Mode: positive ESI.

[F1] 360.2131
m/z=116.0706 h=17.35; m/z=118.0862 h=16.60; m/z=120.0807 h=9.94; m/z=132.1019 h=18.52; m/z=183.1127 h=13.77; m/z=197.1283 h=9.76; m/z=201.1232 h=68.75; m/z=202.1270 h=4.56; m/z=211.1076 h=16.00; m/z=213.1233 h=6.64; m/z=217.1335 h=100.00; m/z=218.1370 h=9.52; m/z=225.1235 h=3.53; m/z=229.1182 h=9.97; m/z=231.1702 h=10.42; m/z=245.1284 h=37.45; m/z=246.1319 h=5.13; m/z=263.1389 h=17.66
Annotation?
C16H30N3O6+; most likely C16H29N3O6 as [M+H]+. No structure assigned. Confidence 0.94. RT = 165 s.
Fragment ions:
- 116.0706 = C5H10NO2+
- 118.0862 = C5H12NO2+
- 132.1019 = C6H14NO2+
- 183.1127 = C9H15N2O2+
- 197.1283 = C10H17N2O2+
- 201.1232 = C9H17N2O3+
- 211.1076 = C10H15N2O3+
- 213.1233 = C10H17N2O3+
- 217.1335 = C13H17N2O+
- 229.1182 = C10H17N2O4+
- 231.1702 = C11H23N2O3+
- 245.1284 = C14H17N2O2+
- 263.1389 = C14H19N2O3+ loss of C2H11NO3

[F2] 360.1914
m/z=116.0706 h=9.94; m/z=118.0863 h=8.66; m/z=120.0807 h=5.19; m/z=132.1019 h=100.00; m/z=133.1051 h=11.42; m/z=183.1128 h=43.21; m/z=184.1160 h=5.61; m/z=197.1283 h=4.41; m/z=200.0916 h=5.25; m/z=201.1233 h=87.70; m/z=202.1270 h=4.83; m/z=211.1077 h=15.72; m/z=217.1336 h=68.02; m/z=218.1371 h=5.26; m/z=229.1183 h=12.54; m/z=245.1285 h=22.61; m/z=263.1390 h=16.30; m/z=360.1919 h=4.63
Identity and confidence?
C19H26N3O4+; most likely C19H25N3O4 as [M+H]+. No structure assigned. Likely class: Polypeptides. Confidence 0.94. RT = 168 s.
Fragment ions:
- 116.0706 = C5H10NO2+
- 118.0863 = C5H12NO2+
- 132.1019 = C6H14NO2+
- 183.1128 = C9H15N2O2+
- 197.1283 = C10H17N2O2+
- 200.0916 = C9H14NO4+
- 201.1233 = C9H17N2O3+
- 211.1077 = C10H15N2O3+
- 217.1336 = C13H17N2O+
- 229.1183 = C10H17N2O4+
- 245.1285 = C14H17N2O2+
- 263.1390 = C14H19N2O3+ loss of C5H7NO
- 360.1919 = C19H26N3O4+ (precursor)
Structure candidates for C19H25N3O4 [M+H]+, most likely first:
- Pro-Phe-Pro, O=C(NC(Cc1ccccc1)C(=O)N1CCCC1C(=O)O)C1CCCN1 46%
- Phe-Pro-Pro, NC(Cc1ccccc1)C(=O)N1CCCC1C(=O)N1CCCC1C(=O)O 19%
- something else 35%

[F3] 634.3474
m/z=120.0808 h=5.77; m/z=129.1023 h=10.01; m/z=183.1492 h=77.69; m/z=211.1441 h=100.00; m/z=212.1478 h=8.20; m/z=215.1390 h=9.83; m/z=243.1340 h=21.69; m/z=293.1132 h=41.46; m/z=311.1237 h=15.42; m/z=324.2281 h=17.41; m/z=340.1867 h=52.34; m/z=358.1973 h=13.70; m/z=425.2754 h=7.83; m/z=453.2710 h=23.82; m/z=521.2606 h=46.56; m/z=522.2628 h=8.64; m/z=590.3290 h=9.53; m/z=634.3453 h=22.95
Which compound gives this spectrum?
C31H48N5O9+; most likely C31H47N5O9 as [M+H]+. No structure assigned. Confidence 0.95. RT = 172 s.
Fragment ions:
- 183.1492 = C10H19N2O+
- 211.1441 = C11H19N2O2+
- 215.1390 = C10H19N2O3+
- 243.1340 = C11H19N2O4+
- 293.1132 = C14H17N2O5+
- 311.1237 = C14H19N2O6+
- 324.2281 = C17H30N3O3+
- 340.1867 = C16H26N3O5+
- 358.1973 = C16H28N3O6+
- 453.2710 = C22H37N4O6+
- 521.2606 = C25H37N4O8+
- 634.3453 = C31H48N5O9+ (precursor)

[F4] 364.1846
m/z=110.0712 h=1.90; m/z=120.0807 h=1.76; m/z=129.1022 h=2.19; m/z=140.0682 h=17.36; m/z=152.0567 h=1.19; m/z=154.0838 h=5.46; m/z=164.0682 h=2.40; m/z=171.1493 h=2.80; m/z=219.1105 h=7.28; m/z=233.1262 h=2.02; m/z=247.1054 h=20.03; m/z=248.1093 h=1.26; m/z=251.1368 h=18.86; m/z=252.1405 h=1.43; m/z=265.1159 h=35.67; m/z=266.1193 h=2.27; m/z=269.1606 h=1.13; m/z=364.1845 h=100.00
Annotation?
C16H27N3NaO5+; most likely C16H27N3O5 as [M+Na]+. No structure assigned. Confidence 0.98. RT = 160 s.
Fragment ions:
- 110.0712 = C5H8N3+
- 140.0682 = C5H11NNaO2+
- 154.0838 = C6H13NNaO2+
- 164.0682 = C7H11NNaO2+
- 171.1493 = C9H19N2O+
- 219.1105 = C10H16N2NaO2+
- 233.1262 = C11H18N2NaO2+
- 247.1054 = C11H16N2NaO3+
- 251.1368 = C11H20N2NaO3+
- 265.1159 = C11H18N2NaO4+ loss of C5H9NO
- 364.1845 = C16H27N3NaO5+ (precursor)

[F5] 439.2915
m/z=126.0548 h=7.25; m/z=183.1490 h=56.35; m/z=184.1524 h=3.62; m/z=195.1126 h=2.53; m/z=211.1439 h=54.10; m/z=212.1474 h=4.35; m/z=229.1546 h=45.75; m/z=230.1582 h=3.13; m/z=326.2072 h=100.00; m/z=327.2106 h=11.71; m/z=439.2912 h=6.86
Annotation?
C22H39N4O5+; most likely C22H38N4O5 as [M+H]+. No structure assigned. Confidence 1.00. RT = 175 s.
Fragment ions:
- 126.0548 = C6H8NO2+
- 183.1490 = C10H19N2O+
- 211.1439 = C11H19N2O2+
- 229.1546 = C11H21N2O3+
- 326.2072 = C16H28N3O4+
- 439.2912 = C22H39N4O5+ (precursor)
Structure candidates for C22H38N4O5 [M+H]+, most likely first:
- CC(C)CC(N)C(=O)N1CCCC1C(=O)N1CCCC1C(=O)NC(CC(C)C)C(=O)O 9%
- CCC(C)C(N)C(=O)N1CCCC1C(=O)N1CCCC1C(=O)NC(CC(C)C)C(=O)O (in silico) 7%
- CCC(C)C(NC(=O)C1CCCN1C(=O)C1CCCN1C(=O)C(N)CC(C)C)C(=O)O (in silico) 4%
- CCC(C)C(N)C(=O)N1CCCC1C(=O)N1CCCC1C(=O)NC(C(=O)O)C(C)CC (in silico) 4%
- something else 76%

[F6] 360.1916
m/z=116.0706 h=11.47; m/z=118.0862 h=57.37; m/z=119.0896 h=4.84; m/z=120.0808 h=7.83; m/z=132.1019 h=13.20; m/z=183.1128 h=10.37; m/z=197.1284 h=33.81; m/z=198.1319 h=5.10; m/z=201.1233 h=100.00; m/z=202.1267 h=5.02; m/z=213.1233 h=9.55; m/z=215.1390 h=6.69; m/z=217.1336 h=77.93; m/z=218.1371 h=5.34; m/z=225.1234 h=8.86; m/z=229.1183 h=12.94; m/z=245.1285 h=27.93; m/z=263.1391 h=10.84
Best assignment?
C19H26N3O4+; most likely C19H25N3O4 as [M+H]+. No structure assigned. Likely class: Polypeptides. Confidence 0.94. RT = 162 s.
Fragment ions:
- 116.0706 = C5H10NO2+
- 118.0862 = C5H12NO2+
- 132.1019 = C6H14NO2+
- 183.1128 = C9H15N2O2+
- 197.1284 = C10H17N2O2+
- 201.1233 = C9H17N2O3+
- 213.1233 = C10H17N2O3+
- 215.1390 = C10H19N2O3+
- 217.1336 = C13H17N2O+
- 225.1234 = C11H17N2O3+
- 229.1183 = C10H17N2O4+
- 245.1285 = C14H17N2O2+
- 263.1391 = C14H19N2O3+ loss of C5H7NO
Structure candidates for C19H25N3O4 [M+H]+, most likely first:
- Pro-Phe-Pro, O=C(NC(Cc1ccccc1)C(=O)N1CCCC1C(=O)O)C1CCCN1 46%
- Phe-Pro-Pro, NC(Cc1ccccc1)C(=O)N1CCCC1C(=O)N1CCCC1C(=O)O 19%
- something else 35%

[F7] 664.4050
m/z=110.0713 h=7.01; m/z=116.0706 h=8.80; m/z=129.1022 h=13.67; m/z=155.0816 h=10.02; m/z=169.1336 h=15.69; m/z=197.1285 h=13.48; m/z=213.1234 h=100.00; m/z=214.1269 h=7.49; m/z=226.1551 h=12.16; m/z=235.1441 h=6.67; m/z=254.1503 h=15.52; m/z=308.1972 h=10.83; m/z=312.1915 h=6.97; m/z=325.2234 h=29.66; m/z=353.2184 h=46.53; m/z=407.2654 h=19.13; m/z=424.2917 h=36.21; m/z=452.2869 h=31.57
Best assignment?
C32H54N7O8+; most likely C32H53N7O8 as [M+H]+. No structure assigned. Confidence 0.96. RT = 159 s.
Fragment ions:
- 110.0713 = C5H8N3+
- 116.0706 = C5H10NO2+
- 155.0816 = C7H11N2O2+
- 169.1336 = C9H17N2O+
- 197.1285 = C10H17N2O2+
- 213.1234 = C10H17N2O3+
- 226.1551 = C11H20N3O2+
- 235.1441 = C13H19N2O2+
- 254.1503 = C12H20N3O3+
- 308.1972 = C16H26N3O3+
- 312.1915 = C15H26N3O4+
- 452.2869 = C22H38N5O5+

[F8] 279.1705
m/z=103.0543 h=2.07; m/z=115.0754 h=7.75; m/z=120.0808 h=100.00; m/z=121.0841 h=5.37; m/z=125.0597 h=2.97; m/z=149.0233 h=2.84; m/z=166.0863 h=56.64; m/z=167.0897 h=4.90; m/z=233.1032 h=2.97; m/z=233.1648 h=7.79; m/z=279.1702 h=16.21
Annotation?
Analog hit: Glycyl-L-phenylalanine | NCC(=O)NC(Cc1ccccc1)C(=O)O | [M+H]+ | delta +56.0626 | +C4H8. That gives C15H22N2O3 ([M+H]+). The scaffold is a hypothesis. RT = 160 s.
Fragment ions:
- 103.0543 = C8H7+
- 166.0863 = C9H12NO2+
- 233.1648 = C14H21N2O+ loss of CH2O2
- 279.1702 = C15H23N2O3+ (precursor)

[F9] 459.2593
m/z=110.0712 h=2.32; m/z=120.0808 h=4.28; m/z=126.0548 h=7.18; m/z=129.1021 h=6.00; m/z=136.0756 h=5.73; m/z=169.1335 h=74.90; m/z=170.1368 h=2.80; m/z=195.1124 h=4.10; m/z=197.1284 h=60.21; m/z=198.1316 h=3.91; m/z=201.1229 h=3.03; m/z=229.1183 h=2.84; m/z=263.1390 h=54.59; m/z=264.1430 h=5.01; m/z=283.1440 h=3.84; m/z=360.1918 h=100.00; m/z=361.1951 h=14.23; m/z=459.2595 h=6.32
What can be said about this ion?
C24H35N4O5+; most likely C24H34N4O5 as [M+H]+. No structure assigned. Confidence 0.98. RT = 174 s.
Fragment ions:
- 126.0548 = C6H8NO2+
- 136.0756 = C8H10NO+
- 169.1335 = C9H17N2O+
- 195.1124 = C10H15N2O2+
- 197.1284 = C10H17N2O2+
- 263.1390 = C14H19N2O3+
- 360.1918 = C19H26N3O4+ loss of C5H9NO
- 459.2595 = C24H35N4O5+ (precursor)
Structure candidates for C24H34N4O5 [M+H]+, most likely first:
- CC(C)C(N)C(=O)N1CCCC1C(=O)N1CCCC1C(=O)NC(Cc1ccccc1)C(=O)O (in silico) 23%
- something else 77%

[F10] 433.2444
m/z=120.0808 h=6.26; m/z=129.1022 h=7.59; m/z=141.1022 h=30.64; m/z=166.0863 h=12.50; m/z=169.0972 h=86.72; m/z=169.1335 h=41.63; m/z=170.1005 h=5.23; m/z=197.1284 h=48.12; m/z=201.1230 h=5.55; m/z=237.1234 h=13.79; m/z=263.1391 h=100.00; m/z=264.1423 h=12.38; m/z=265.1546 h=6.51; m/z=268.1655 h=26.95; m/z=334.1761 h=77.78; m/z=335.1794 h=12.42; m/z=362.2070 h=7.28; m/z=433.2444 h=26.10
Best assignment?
C22H33N4O5+; most likely C22H32N4O5 as [M+H]+. No structure assigned. Confidence 0.97. RT = 158 s.
Fragment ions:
- 141.1022 = C7H13N2O+
- 166.0863 = C9H12NO2+
- 169.0972 = C8H13N2O2+
- 169.1335 = C9H17N2O+
- 197.1284 = C10H17N2O2+
- 201.1230 = C9H17N2O3+
- 237.1234 = C12H17N2O3+
- 263.1391 = C14H19N2O3+
- 265.1546 = C14H21N2O3+
- 268.1655 = C13H22N3O3+
- 334.1761 = C17H24N3O4+ loss of C5H9NO
- 362.2070 = C19H28N3O4+ loss of C3H5NO
- 433.2444 = C22H33N4O5+ (precursor)

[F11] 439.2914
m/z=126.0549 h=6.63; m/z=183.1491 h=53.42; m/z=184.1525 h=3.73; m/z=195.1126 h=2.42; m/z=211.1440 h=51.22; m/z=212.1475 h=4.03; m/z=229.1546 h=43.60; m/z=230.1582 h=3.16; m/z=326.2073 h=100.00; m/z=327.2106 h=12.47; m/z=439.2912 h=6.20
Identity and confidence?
C22H39N4O5+; most likely C22H38N4O5 as [M+H]+. No structure assigned. Confidence 1.00. RT = 169 s.
Fragment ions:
- 126.0549 = C6H8NO2+
- 183.1491 = C10H19N2O+
- 211.1440 = C11H19N2O2+
- 229.1546 = C11H21N2O3+
- 326.2073 = C16H28N3O4+
- 439.2912 = C22H39N4O5+ (precursor)
Structure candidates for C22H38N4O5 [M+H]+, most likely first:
- CC(C)CC(N)C(=O)N1CCCC1C(=O)N1CCCC1C(=O)NC(CC(C)C)C(=O)O 9%
- CCC(C)C(N)C(=O)N1CCCC1C(=O)N1CCCC1C(=O)NC(CC(C)C)C(=O)O (in silico) 7%
- CCC(C)C(NC(=O)C1CCCN1C(=O)C1CCCN1C(=O)C(N)CC(C)C)C(=O)O (in silico) 4%
- CCC(C)C(N)C(=O)N1CCCC1C(=O)N1CCCC1C(=O)NC(C(=O)O)C(C)CC (in silico) 4%
- something else 76%

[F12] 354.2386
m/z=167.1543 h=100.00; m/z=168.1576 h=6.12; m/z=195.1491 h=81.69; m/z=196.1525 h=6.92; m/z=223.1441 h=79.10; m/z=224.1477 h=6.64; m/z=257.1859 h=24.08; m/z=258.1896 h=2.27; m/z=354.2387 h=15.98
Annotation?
C18H32N3O4+; most likely C18H31N3O4 as [M+H]+. No structure assigned. Confidence 0.92. RT = 162 s.
Fragment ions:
- 167.1543 = C10H19N2+
- 195.1491 = C11H19N2O+
- 223.1441 = C12H19N2O2+
- 257.1859 = C13H25N2O3+ loss of C5H7NO
- 354.2387 = C18H32N3O4+ (precursor)

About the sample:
Sample origin: Pleomorphomonas sp. CF100
Acquired on: Q Exactive
Method: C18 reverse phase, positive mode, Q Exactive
Medium: R2A
Material: culture supernatant
Strain: Pleomorphomonas sp. CF100
Extract: methanol-water (1:1)
Study: Populus trees 153 microbial isolates
Keywords: Populus tree, Plant-microbiome
